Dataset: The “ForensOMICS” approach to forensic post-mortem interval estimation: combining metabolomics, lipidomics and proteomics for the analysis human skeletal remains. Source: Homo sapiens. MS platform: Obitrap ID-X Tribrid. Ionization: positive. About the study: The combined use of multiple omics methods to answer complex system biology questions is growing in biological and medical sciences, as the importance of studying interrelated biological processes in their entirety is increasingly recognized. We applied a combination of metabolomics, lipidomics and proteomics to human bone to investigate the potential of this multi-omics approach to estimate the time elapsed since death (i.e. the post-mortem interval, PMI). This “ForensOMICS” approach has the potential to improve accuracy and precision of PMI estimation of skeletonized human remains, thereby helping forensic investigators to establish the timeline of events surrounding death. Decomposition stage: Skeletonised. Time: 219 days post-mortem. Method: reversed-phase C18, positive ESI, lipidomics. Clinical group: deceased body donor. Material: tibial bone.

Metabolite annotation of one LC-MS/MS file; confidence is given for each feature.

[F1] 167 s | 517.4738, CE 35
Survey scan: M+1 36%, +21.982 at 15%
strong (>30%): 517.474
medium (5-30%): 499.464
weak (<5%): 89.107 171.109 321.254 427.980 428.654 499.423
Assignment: Formula C33H60N2O2 ([M+H]+), rings plus double bonds: 5. No structure assigned.
Peak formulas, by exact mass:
  517.474 C33H61N2O2+ (precursor)
  499.464 C33H59N2O+ (loss of H2O)
  321.254 C19H33N2O2+
  89.107 C4H13N2+

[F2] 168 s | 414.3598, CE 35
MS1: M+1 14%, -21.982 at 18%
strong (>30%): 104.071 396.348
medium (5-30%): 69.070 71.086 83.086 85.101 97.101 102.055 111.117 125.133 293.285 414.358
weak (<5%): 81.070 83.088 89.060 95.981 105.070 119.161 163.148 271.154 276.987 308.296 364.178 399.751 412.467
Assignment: The ion is C24H48NO4+. Likely class: Carboxylic acids and derivatives. Confidence 1.00.
Peak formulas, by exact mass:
  414.358 C24H48NO4+ (precursor)
  396.348 C24H46NO3+ (loss of H2O)
  293.285 C20H37O+
  125.133 C9H17+
  111.117 C8H15+
  104.071 C4H10NO2+
  102.055 C4H8NO2+
  97.101 C7H13+
  85.101 C6H13+
  83.086 C6H11+
  81.070 C6H9+
  71.086 C5H11+
  69.070 C5H9+

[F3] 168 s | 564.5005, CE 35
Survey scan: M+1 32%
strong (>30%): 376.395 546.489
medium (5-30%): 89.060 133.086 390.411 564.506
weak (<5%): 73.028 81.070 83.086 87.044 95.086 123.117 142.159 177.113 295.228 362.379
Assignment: Ion formula probably C35H66NO4+. Confidence 0.78.
Peak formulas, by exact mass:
  546.489 C35H64NO3+ (loss of H2O)
  376.395 C26H50N+
  95.086 C7H11+
  87.044 C4H7O2+
  81.070 C6H9+
  73.028 C3H5O2+

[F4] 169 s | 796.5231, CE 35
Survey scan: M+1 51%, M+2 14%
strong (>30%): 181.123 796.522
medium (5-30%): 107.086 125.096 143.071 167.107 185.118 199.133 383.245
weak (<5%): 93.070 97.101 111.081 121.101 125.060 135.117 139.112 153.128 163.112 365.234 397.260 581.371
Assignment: The ion is C43H74NO12+. Likely class: Macrolides and analogues. Confidence 1.00.
Peak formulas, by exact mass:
  796.522 C43H74NO12+ (precursor)
  581.371 C32H53O9+
  397.260 C22H37O6+
  383.245 C24H33NO3+•
  199.133 C11H19O3+
  185.118 C10H17O3+
  181.123 C11H17O2+
  167.107 C10H15O2+
  163.112 C11H15O+
  153.128 C10H17O+
  143.071 C7H11O3+
  139.112 C9H15O+
  135.117 C10H15+
  125.096 C8H13O+
  125.060 C7H9O2+
  121.101 C9H13+
  111.081 C7H11O+
  107.086 C8H11+
  97.101 C7H13+
  93.070 C7H9+

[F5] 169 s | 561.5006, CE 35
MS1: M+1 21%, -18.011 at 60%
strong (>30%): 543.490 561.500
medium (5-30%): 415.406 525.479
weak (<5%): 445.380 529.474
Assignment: C35H65N2O3+; most likely C35H64N2O3 as [M+H]+. No structure assigned. Confidence 0.72.
Structure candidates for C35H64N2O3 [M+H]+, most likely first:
  CCCCCCCCCCCCC(O)C1CCC(C(O)CCCCCCCCCCCCCc2ncccn2)O1 (in silico): 10%
  CCCCCCCCCCCCCC(O)C1CCC(C(O)CCCCCCCCCCCCc2ncccn2)O1 (in silico): 3%
  none of these: 87%
Peak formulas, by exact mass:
  561.500 C35H65N2O3+ (precursor)
  543.490 C35H63N2O2+ (loss of H2O)
  529.474 C34H61N2O2+ (loss of CH4O)
  525.479 C35H61N2O+ (loss of 2 H2O)
  445.380 C28H49N2O2+
  415.406 C28H51N2+

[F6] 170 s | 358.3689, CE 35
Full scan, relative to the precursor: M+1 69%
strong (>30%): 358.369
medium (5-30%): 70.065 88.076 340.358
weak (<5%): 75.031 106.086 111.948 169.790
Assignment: Not annotated.

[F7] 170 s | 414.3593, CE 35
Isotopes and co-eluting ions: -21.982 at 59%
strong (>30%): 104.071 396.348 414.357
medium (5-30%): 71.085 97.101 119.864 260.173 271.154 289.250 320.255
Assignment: The ion is C24H48NO4+. Confidence 0.94.
Peak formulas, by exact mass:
  414.357 C24H48NO4+ (precursor)
  396.348 C24H46NO3+ (loss of H2O)
  104.071 C4H10NO2+
  97.101 C7H13+
  71.085 C5H11+

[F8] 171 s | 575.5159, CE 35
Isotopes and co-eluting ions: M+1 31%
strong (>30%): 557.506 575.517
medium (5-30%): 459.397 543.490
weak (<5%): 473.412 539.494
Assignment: Ion formula probably C36H67N2O3+. Confidence 0.67.
Peak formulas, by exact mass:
  575.517 C36H67N2O3+ (precursor)
  557.506 C36H65N2O2+ (loss of H2O)
  543.490 C35H63N2O2+ (loss of CH4O)
  539.494 C36H63N2O+ (loss of 2 H2O)
  473.412 C30H53N2O2+

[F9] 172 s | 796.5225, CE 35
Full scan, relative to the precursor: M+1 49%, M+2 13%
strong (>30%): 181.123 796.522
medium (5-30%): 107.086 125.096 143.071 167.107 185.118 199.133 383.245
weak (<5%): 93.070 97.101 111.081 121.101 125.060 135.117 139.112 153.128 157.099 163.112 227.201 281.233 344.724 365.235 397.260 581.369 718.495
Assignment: Level 2: Trinactin | C43H70O12 | [M+NH4]+ | CCC1CC2CCC(O2)C(C)C(=O)OC(CC)CC2CCC(O2)C(C)C(=O)OC(CC)CC2CCC(O2)C(C)C(=O)OC(C)CC2CCC(O2)C(C)C(=O)O1. (Phenylpropanoids and polyketides > Macrolides and analogues).
Peak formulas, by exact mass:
  796.522 C43H74NO12+ (precursor)
  397.260 C22H37O6+
  383.245 C21H35O6+
  199.133 C11H19O3+
  185.118 C10H17O3+
  181.123 C11H17O2+
  167.107 C10H15O2+
  163.112 C11H15O+
  153.128 C10H17O+
  143.071 C7H11O3+
  135.117 C10H15+
  125.096 C8H13O+
  121.101 C9H13+
  111.081 C7H11O+
  107.086 C8H11+
  93.070 C7H9+

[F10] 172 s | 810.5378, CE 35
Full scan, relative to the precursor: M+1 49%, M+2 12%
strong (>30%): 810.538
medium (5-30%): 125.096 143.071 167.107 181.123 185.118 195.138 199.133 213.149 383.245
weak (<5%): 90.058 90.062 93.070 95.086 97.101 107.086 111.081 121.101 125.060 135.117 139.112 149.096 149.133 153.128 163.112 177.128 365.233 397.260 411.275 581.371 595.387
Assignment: The ion is C44H76NO12+. Likely class: Carboxylic acids and derivatives. Confidence 0.99.
Peak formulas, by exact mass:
  810.538 C44H76NO12+ (precursor)
  581.371 C32H53O9+
  411.275 C23H39O6+
  397.260 C22H37O6+
  383.245 C24H33NO3+•
  365.233 C21H33O5+
  213.149 C12H21O3+
  199.133 C11H19O3+
  195.138 C12H19O2+
  185.118 C10H17O3+
  181.123 C11H17O2+
  167.107 C10H15O2+
  163.112 C11H15O+
  153.128 C10H17O+
  143.071 C7H11O3+
  139.112 C9H15O+
  135.117 C10H15+
  125.096 C8H13O+
  125.060 C7H9O2+
  121.101 C9H13+
  111.081 C7H11O+
  107.086 C8H11+
  97.101 C7H13+
  95.086 C7H11+
  93.070 C7H9+

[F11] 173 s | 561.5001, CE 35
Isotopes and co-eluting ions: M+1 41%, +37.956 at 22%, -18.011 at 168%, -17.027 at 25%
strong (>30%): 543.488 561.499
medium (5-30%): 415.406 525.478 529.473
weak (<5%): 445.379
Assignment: C35H65N2O3+; most likely C35H64N2O3 as [M+H]+. No structure assigned. Confidence 0.70.
Structure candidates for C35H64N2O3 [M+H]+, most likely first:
  CCCCCCCCCCCCC(O)C1CCC(C(O)CCCCCCCCCCCCCc2ncccn2)O1 (in silico): 10%
  CCCCCCCCCCCCCC(O)C1CCC(C(O)CCCCCCCCCCCCc2ncccn2)O1 (in silico): 3%
  none of these: 87%
Peak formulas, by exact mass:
  561.499 C35H65N2O3+ (precursor)
  543.488 C35H63N2O2+ (loss of H2O)
  529.473 C34H61N2O2+ (loss of CH4O)
  525.478 C35H61N2O+ (loss of 2 H2O)
  445.379 C28H49N2O2+
  415.406 C28H51N2+

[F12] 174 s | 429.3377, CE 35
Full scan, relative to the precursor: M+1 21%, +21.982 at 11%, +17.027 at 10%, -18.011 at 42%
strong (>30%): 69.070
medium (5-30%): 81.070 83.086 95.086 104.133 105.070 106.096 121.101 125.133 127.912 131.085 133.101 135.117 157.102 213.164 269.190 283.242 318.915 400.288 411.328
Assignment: The ion is C28H45O3+. Likely class: Steroids and steroid derivatives. Confidence 1.00.
Peak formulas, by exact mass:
  411.328 C28H43O2+ (loss of H2O)
  283.242 C21H31+
  269.190 C19H25O+
  213.164 C16H21+
  157.102 C12H13+
  135.117 C10H15+
  131.085 C10H11+
  125.133 C9H17+
  121.101 C9H13+
  105.070 C8H9+
  95.086 C7H11+
  83.086 C6H11+
  81.070 C6H9+
  69.070 C5H9+

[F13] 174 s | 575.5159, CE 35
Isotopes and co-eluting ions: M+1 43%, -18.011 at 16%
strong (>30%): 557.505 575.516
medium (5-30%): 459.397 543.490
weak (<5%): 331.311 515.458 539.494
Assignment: Ion formula probably C36H67N2O3+. Confidence 0.67.
Peak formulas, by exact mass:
  575.516 C36H67N2O3+ (precursor)
  557.505 C36H65N2O2+ (loss of H2O)
  543.490 C35H63N2O2+ (loss of CH4O)
  539.494 C36H63N2O+ (loss of 2 H2O)

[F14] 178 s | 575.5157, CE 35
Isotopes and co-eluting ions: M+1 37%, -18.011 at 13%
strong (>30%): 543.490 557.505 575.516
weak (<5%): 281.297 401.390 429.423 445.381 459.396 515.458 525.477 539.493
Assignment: Ion formula probably C36H67N2O3+. Confidence 0.67.
Peak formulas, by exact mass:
  575.516 C36H67N2O3+ (precursor)
  557.505 C36H65N2O2+ (loss of H2O)
  543.490 C35H63N2O2+ (loss of CH4O)
  539.493 C36H63N2O+ (loss of 2 H2O)
  459.396 C29H51N2O2+

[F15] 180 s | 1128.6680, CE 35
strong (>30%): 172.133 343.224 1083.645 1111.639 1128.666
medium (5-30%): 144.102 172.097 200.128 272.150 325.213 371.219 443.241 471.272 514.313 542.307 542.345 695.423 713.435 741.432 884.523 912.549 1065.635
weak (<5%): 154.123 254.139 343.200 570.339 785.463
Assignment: C54H90N6O18, seen as [M+NH4]+. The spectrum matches valinomycin, CC1OC(=O)C(C(C)C)N=C(O)C(C(C)C)OC(=O)C(C(C)C)N=C(O)C(C)OC(=O)C(C(C)C)N=C(O)C(C(C)C)OC(=O)C(C(C)C)N=C(O)C(C)OC(=O)C(C(C)C)N=C(O)C(C(C)C)OC(=O)C(C(C)C)N=C1O (MSI level 2). No standard was run, so an isomer is possible. (Organic acids and derivatives / Peptidomimetics).
Peak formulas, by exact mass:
  1128.666 C54H94N7O18+ (precursor)
  1111.639 C54H91N6O18+ (loss of NH3)
  1083.645 C53H91N6O17+ (loss of CH3NO)
  1065.635 C53H89N6O16+ (loss of CH5NO2)
  325.213 C17H29N2O4+
  254.139 C13H20NO4+
  200.128 C10H18NO3+
  172.133 C9H18NO2+
  172.097 C8H14NO3+
  154.123 C9H16NO+
  144.102 C7H14NO2+

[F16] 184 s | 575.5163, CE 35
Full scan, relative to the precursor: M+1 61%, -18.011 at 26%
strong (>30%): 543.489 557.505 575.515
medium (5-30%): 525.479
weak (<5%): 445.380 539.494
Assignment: Level 4: C36H66N2O3 | [M+H]+.
Peak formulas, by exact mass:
  575.515 C36H67N2O3+ (precursor)
  557.505 C36H65N2O2+ (loss of H2O)
  543.489 C35H63N2O2+ (loss of CH4O)
  539.494 C36H63N2O+ (loss of 2 H2O)
  525.479 C35H61N2O+ (loss of CH6O2)
  445.380 C28H49N2O2+

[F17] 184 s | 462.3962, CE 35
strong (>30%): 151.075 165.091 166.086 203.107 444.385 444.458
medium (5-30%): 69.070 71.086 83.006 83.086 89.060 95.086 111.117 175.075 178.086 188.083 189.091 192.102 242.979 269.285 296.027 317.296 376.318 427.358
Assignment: Ion formula probably C29H52NO3+. Confidence 0.66.
Peak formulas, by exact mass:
  444.385 C29H50NO2+ (loss of H2O)
  427.358 C29H47O2+ (loss of H2O + NH3)
  203.107 C13H15O2+
  192.102 C11H14NO2+
  189.091 C12H13O2+
  178.086 C10H12NO2+
  175.075 C11H11O2+
  166.086 C9H12NO2+
  165.091 C10H13O2+
  151.075 C9H11O2+
  111.117 C8H15+
  95.086 C7H11+
  83.086 C6H11+
  71.086 C5H11+
  69.070 C5H9+

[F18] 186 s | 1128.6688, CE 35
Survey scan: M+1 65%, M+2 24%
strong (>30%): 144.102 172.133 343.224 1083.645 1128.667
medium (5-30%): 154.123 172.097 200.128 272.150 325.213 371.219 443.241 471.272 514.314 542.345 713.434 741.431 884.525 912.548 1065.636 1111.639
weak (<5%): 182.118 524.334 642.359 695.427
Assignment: Neutral formula C54H90N6O18 ([M+NH4]+); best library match valinomycin, SMILES O1C(=O)C(C(C)C)N=C(O)C(C(C)C)OC(=O)C(C(C)C)N=C(O)C(C)OC(=O)C(C(C)C)N=C(O)C(C(C)C)OC(=O)C(C(C)C)N=C(O)C(C)OC(=O)C(C(C)C)N=C(O)C(C(C)C)OC(=O)C(C(C)C)N=C(O)C1C. Regioisomers cannot be ruled out by MS2. (Peptidomimetics).
Peak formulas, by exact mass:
  1128.667 C54H94N7O18+ (precursor)
  1111.639 C54H91N6O18+ (loss of NH3)
  1083.645 C53H91N6O17+ (loss of CH3NO)
  1065.636 C53H89N6O16+ (loss of CH5NO2)
  695.427 C40H59N2O8+
  642.359 C31H52N3O11+
  272.150 C13H22NO5+
  200.128 C10H18NO3+
  182.118 C10H16NO2+
  172.133 C9H18NO2+
  172.097 C8H14NO3+
  154.123 C9H16NO+
  144.102 C7H14NO2+
